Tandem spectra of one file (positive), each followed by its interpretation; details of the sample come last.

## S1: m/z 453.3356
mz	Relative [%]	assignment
81.0700	11	C6H9+
93.0698	8	C7H9+
95.0855	29	C7H11+
97.1012	15	C7H13+
105.0699	12	C8H9+
107.0856	24	C8H11+
109.1012	19	C8H13+
119.0856	32	C9H11+
121.1013	22	C9H13+
131.0856	8	C10H11+
133.1012	23	C10H13+
135.1169	20	C10H15+
145.1011	23	C11H13+
147.1169	27	C11H15+
149.1327	10	C11H17+
157.1012	14	C12H13+
159.1171	25	C12H15+
161.1327	13	C12H17+
171.1166	16	C13H15+
173.1330	19	C13H17+
175.1479	15	C13H19+
177.1636	11	C13H21+
185.1325	11	C14H17+
187.1483	40	C14H19+
189.1638	50	C14H21+
199.1482	12	C15H19+
201.1638	57	C15H21+
203.1800	12	C15H23+
205.1588	34	C14H21O+
213.1640	13	C16H21+
215.1808	11
227.1793	8	C17H23+
299.2009	16	C20H27O2+
407.3305	23	C29H43O+
435.3259	41	C30H43O2+
453.3370	100	precursor
Interpretation: Ion formula C30H45O3+; adduct and structure open. (p = 1.00). Retention 4.8 min.

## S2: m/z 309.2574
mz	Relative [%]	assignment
69.0703	1	C5H9+
81.0702	5	C6H9+
83.0855	1	C6H11+
91.0540	2	C7H7+
93.0700	3	C7H9+
95.0855	6	C7H11+
105.0698	4	C8H9+
107.0856	7	C8H11+
109.1011	5	C8H13+
119.0856	3	C9H11+
121.1011	5	C9H13+
131.0857	2	C10H11+
133.1009	3	C10H13+
135.1167	3	C10H15+
143.0849	2	C11H11+
145.1011	14	C11H13+
147.1168	8	C11H15+
149.1327	9	C11H17+
157.1015	2	C12H13+
159.1171	6	C12H15+
161.1324	9	C12H17+
163.1480	2	C12H19+
171.1171	2	C13H15+
173.1331	3	C13H17+
175.1482	3	C13H19+
185.1321	3	C14H17+
187.1483	3	C14H19+
199.1481	11	C15H19+
201.1634	8	C15H21+
213.1633	10	C16H21+
215.1794	7	C16H23+
227.1800	5	C17H23+
229.1953	1	C17H25+
239.1801	2	C18H23+
253.1956	4	C19H25+
309.2577	100	precursor
Interpretation: Ion formula C23H33+; adduct and structure open. Another ion of the same compound would help confirm this. (p = 0.98). Retention 4.5 min.

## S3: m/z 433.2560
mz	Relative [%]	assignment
51.0770	2
112.0871	3
331.2252	27	C19H32NaO3+
373.2339	10	C21H34NaO4+
414.3120	3
433.2555	100	precursor
Interpretation: Ion formula C23H38NaO6+; adduct and structure open. (p = 0.96). Retention 4.6 min.

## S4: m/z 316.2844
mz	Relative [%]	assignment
55.0546	3	C4H7+
60.0449	16	C2H6NO+
73.0755	3
83.0859	4	C6H11+
87.0442	60	C4H7O2+
88.0760	9	C4H10NO+
102.0915	4	C5H12NO+
178.8433	4
186.9051	3
256.2634	40	C16H34NO+
274.2731	3	C16H36NO2+
316.2847	100	precursor
Interpretation: Ion C18H38NO3+, likely [M+H]+ of C18H37NO3; structure open. (p = 0.90). Retention 4.5 min.
Structure candidates for C18H37NO3 [M+H]+, most likely first: 2-[dodecyl(2-hydroxyethyl)amino]ethyl acetate, CCCCCCCCCCCCN(CCO)CCOC(C)=O 0.22; none of these 0.78

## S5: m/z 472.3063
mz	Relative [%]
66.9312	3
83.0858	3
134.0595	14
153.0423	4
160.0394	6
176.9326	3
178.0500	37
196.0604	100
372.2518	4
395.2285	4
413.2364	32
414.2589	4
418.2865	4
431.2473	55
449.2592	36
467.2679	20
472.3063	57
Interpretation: Unassigned. Retention 4.6 min.

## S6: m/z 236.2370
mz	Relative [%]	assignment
55.0547	11	C4H7+
56.0500	10	C3H6N+
56.9653	6
67.0546	41	C5H7+
69.0702	14	C5H9+
70.0655	3	C4H8N+
79.0544	12	C6H7+
81.0700	46	C6H9+
83.0856	8	C6H11+
84.0808	5	C5H10N+
84.9598	3
91.0543	3	C7H7+
93.0699	21	C7H9+
95.0855	42	C7H11+
96.0807	3	C6H10N+
97.1011	4	C7H13+
98.0963	3	C6H12N+
107.0855	17	C8H11+
109.1012	15	C8H13+
110.0964	3	C7H12N+
121.1012	17	C9H13+
123.1167	7	C9H15+
124.1121	5	C8H14N+
135.1167	16	C10H15+
137.1328	5	C10H17+
140.1432	6	C9H18N+
149.1324	6	C11H17+
176.0779	2
196.0929	3
202.1303	2
206.1142	5
215.1194	10
219.2113	3	C16H27+
224.1247	27
233.1297	9
236.2374	100	precursor
Interpretation: Ion formula C16H30N+; adduct and structure open. (p = 0.99). Retention 4.7 min.

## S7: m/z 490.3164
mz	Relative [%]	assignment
81.0701	3
134.0600	14	C8H8NO+
160.0394	7	C9H6NO2+
178.0499	39	C9H8NO3+
196.0605	100	C9H10NO4+
372.2534	6	C23H34NO3+
454.2946	3
472.3058	88	C28H42NO5+
490.3149	3	precursor
Interpretation: Level 4: C28H44NO6+. Retention 4.5 min.

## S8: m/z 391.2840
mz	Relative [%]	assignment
81.0699	10
93.0698	6
95.0855	10	C7H11+
105.0699	7	C8H9+
107.0854	14	C8H11+
109.1011	9	C8H13+
119.0855	8	C9H11+
121.1010	11	C9H13+
131.0853	6	C10H11+
133.1010	12	C10H13+
135.1168	10	C10H15+
145.1010	13	C11H13+
147.1167	25	C11H15+
149.0230	5
149.1323	10	C11H17+
159.1168	16	C12H15+
161.1325	22	C12H17+
163.1482	6	C12H19+
173.1322	7	C13H17+
175.1481	7	C13H19+
187.1480	6	C14H19+
199.1478	12	C15H19+
201.1635	13	C15H21+
213.1635	13	C16H21+
215.1795	22	C16H23+
227.1793	6	C17H23+
245.1537	6	C16H21O2+
247.1690	6	C16H23O2+
255.1747	5
259.1688	6	C17H23O2+
309.2575	47	C23H33+
319.2420	13	C24H31+
327.2681	58	C23H35O+
337.2526	39	C24H33O+
355.2632	100	C24H35O2+
373.2737	54	C24H37O3+
Interpretation: [M+H]+, C24H38O4, CC(CCC(=O)O)C1CCC2C3CCC4CC(O)CCC4(C)C3CC(=O)C12C, 12-Ketolithocholic acid [level 2]. Retention 4.5 min.

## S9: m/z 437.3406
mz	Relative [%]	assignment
81.0703	9	C6H9+
83.0857	6	C6H11+
93.0699	10	C7H9+
95.0856	17	C7H11+
97.1013	14	C7H13+
107.0858	13	C8H11+
109.1011	15	C8H13+
119.0855	14	C9H11+
121.1013	10	C9H13+
123.1169	6	C9H15+
133.1012	11	C10H13+
135.1166	7	C10H15+
143.0853	8	C11H11+
145.1015	18	C11H13+
147.1169	10	C11H15+
157.1014	26	C12H13+
159.1170	9	C12H15+
161.1320	9	C12H17+
169.1004	6	C13H13+
171.1170	15	C13H15+
173.1322	10	C13H17+
175.1488	8	C13H19+
183.1171	10	C14H15+
185.1327	23	C14H17+
187.1485	13	C14H19+
199.1478	10	C15H19+
211.1477	6	C16H19+
225.1637	7	C17H21+
239.1799	8	C18H23+
253.1949	11	C19H25+
267.2113	11	C20H27+
309.2211	9	C22H29O+
327.2321	13	C22H31O2+
377.2673	16
419.3319	7	C30H43O+
437.3429	100	precursor
Interpretation: Ion formula C30H45O2+; adduct and structure open. (p = 1.00). Retention 4.7 min.

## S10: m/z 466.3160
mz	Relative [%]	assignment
134.0600	12	C8H8NO+
160.0393	4
178.0500	33	C9H8NO3+
196.0605	89	C9H10NO4+
330.2416	3
348.2536	11	C21H34NO3+
430.2949	3
448.3059	100	C26H42NO5+
466.3167	6	precursor
Interpretation: Ion C26H44NO6+, likely [M+H]+ of C26H43NO6; structure open. (p = 0.91). Retention 4.6 min.

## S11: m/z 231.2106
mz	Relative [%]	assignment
55.0548	4	C4H7+
67.0546	12	C5H7+
69.0701	4	C5H9+
79.0544	8	C6H7+
81.0700	15	C6H9+
83.0856	5	C6H11+
91.0542	6	C7H7+
93.0699	17	C7H9+
95.0855	19	C7H11+
97.1011	4	C7H13+
105.0700	5	C8H9+
107.0855	17	C8H11+
109.1012	14	C8H13+
119.0854	6	C9H11+
121.1011	37	C9H13+
123.1168	5	C9H15+
133.1011	11	C10H13+
135.1167	54	C10H15+
137.1322	2
147.1168	11	C11H15+
149.1325	39	C11H17+
161.1325	12	C12H17+
163.1479	4	C12H19+
175.1482	11	C13H19+
189.1638	4	C14H21+
231.2108	100	precursor
Interpretation: Ion formula C17H27+; adduct and structure open. (p = 1.00). Retention 4.7 min.

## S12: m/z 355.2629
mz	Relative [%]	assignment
81.0701	5	C6H9+
93.0699	5	C7H9+
95.0854	6	C7H11+
105.0698	4	C8H9+
107.0854	6	C8H11+
109.1012	5	C8H13+
119.0854	5	C9H11+
121.1011	5	C9H13+
131.0855	4	C10H11+
133.1012	6	C10H13+
135.1170	5	C10H15+
145.1011	20	C11H13+
147.1167	6	C11H15+
149.1325	7	C11H17+
157.1009	3	C12H13+
159.1168	6	C12H15+
161.1325	4	C12H17+
171.1168	3	C13H15+
173.1328	4	C13H17+
185.1323	4	C14H17+
187.1480	3	C14H19+
199.1481	8	C15H19+
201.1636	3	C15H21+
211.1483	3	C16H19+
212.2367	5
213.1639	7	C16H21+
213.2410	3
215.1794	4	C16H23+
227.1793	19	C17H23+
241.1946	7	C18H25+
245.1529	3	C16H21O2+
285.2203	5	C20H29O+
309.2575	32	C23H33+
319.2417	6	C24H31+
337.2524	20	C24H33O+
355.2629	100	precursor
Interpretation: Ion formula C24H35O2+; adduct and structure open. Class: Steroids and steroid derivatives. (p = 1.00). Retention 4.7 min.

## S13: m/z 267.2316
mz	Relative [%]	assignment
55.0547	11	C4H7+
57.0339	6
57.0703	4	C4H9+
67.0546	34	C5H7+
69.0702	18	C5H9+
71.0494	27	C4H7O+
79.0543	9	C6H7+
81.0700	69	C6H9+
83.0856	27	C6H11+
85.0648	9	C5H9O+
87.0441	7
91.0541	4	C7H7+
93.0699	23	C7H9+
95.0855	100	C7H11+
97.0648	4	C6H9O+
97.1012	17	C7H13+
99.0804	4	C6H11O+
105.0698	5	C8H9+
107.0854	21	C8H11+
109.1011	65	C8H13+
111.1167	4	C8H15+
119.0854	6	C9H11+
121.1011	24	C9H13+
123.1167	21	C9H15+
133.1011	8	C10H13+
135.1167	41	C10H15+
137.1322	6	C10H17+
147.1167	7
149.1325	41	C11H17+
161.1323	7
163.1480	4	C12H19+
175.1480	9
185.1536	9
231.2106	9	C17H27+
249.2212	17	C17H29O+
267.2318	61	precursor
Interpretation: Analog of FA 18:2;O; mass difference -30.0106, -CH2O. That gives C17H30O2 ([M+H]+). The formula is firmer than the structure. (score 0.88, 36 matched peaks). Retention 4.7 min.

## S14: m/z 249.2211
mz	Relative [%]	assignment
55.0547	5	C4H7+
67.0545	34	C5H7+
69.0702	9	C5H9+
71.0494	5	C4H7O+
79.0544	9	C6H7+
81.0700	80	C6H9+
83.0856	11	C6H11+
85.0649	3
91.0542	5	C7H7+
93.0699	20	C7H9+
95.0855	100	C7H11+
97.0648	3
97.1011	6	C7H13+
105.0698	6	C8H9+
107.0855	17	C8H11+
109.1011	52	C8H13+
119.0854	7	C9H11+
121.1011	25	C9H13+
123.1167	16	C9H15+
133.1011	8	C10H13+
135.1167	42	C10H15+
137.1324	4	C10H17+
147.1167	9	C11H15+
149.1324	33	C11H17+
161.1324	9	C12H17+
163.1480	4
175.1481	9	C13H19+
189.1640	3
231.2108	17	C17H27+
249.2213	83	precursor
Interpretation: Ion formula C17H29O+; adduct and structure open. (p = 1.00). Retention 4.7 min.

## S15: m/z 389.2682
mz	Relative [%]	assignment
69.0702	4	C5H9+
81.0701	10	C6H9+
95.0853	8	C7H11+
107.0857	5	C8H11+
109.1012	11	C8H13+
109.9187	3
119.0857	8	C9H11+
132.0656	6
133.1014	9	C10H13+
145.1011	22	C11H13+
147.1168	60	C11H15+
157.1015	4	C12H13+
159.1171	11	C12H15+
161.1324	8	C12H17+
165.1266	8	C11H17O+
173.1326	4	C13H17+
185.1329	7	C14H17+
187.1482	12	C14H19+
197.1329	7	C15H17+
199.1480	14	C15H19+
201.1629	6	C15H21+
211.1484	7	C16H19+
213.1635	10	C16H21+
225.1640	5	C17H21+
229.1584	8	C16H21O+
231.1758	4
243.1381	5	C16H19O2+
255.2104	6	C19H27+
307.2417	18	C23H31+
325.2527	100	C23H33O+
329.2084	8
335.2370	13	C24H31O+
353.2476	25	C24H33O2+
371.2580	63	C24H35O3+
Interpretation: Ion formula C24H37O4+; adduct and structure open. (p = 1.00). Retention 4.7 min.

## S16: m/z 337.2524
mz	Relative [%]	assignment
81.0702	6	C6H9+
93.0701	5	C7H9+
95.0855	11	C7H11+
105.0700	4	C8H9+
107.0857	9	C8H11+
109.1012	6	C8H13+
119.0855	7	C9H11+
121.1012	5	C9H13+
131.0860	6	C10H11+
135.1163	3	C10H15+
143.0859	9	C11H11+
145.1014	7	C11H13+
147.1167	6	C11H15+
157.1017	5	C12H13+
159.1170	8	C12H15+
161.1332	7	C12H17+
169.1011	4	C13H13+
171.1171	6	C13H15+
197.1328	4	C15H17+
199.1482	5	C15H19+
201.1630	3	C15H21+
209.1325	11	C16H17+
211.1486	9	C16H19+
213.1641	8	C16H21+
223.1488	7	C17H19+
225.1643	10	C17H21+
227.1440	8	C16H19O+
229.1591	8	C16H21O+
237.1625	9
255.1745	27	C18H23O+
263.1805	5
269.1915	4
281.1910	7	C20H25O+
309.2578	13	C23H33+
319.2424	39	C24H31+
337.2533	100	precursor
Interpretation: Ion formula C24H33O+; adduct and structure open. (p = 0.90). Retention 4.5 min.

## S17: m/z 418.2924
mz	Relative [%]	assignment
125.0209	100	C4H6NaO3+
183.0628	74	C7H12NaO4+
258.2198	4	C16H29NNa+
418.2929	22	precursor
Interpretation: Ion formula C23H41NNaO4+; adduct and structure open. Another ion of the same compound would help confirm this. (p = 0.92). Retention 4.7 min.

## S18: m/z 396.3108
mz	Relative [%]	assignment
67.0546	14	C5H7+
69.0702	4
79.0544	3
81.0700	18	C6H9+
93.0699	6	C7H9+
95.0855	16	C7H11+
107.0855	4	C8H11+
109.1011	4	C8H13+
121.1012	11	C9H13+
123.1168	4	C9H15+
135.1167	11	C10H15+
137.1324	4	C10H17+
140.1433	5	C9H18N+
149.1325	4	C11H17+
219.2107	3
236.2374	100	C16H30N+
Interpretation: Ion formula C23H42NO4+; adduct and structure open. Class: Fatty Acyls. (p = 0.94). Retention 4.7 min.

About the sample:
Source: Homo sapiens
MS platform: Q Exactive
Material: feces
Clinical group: rheumatoid arthritis
Time: 14 days after diet start
Treatment: Rox diet
Study: Pilot Data - Human Rheumatoid arthritis
Accession: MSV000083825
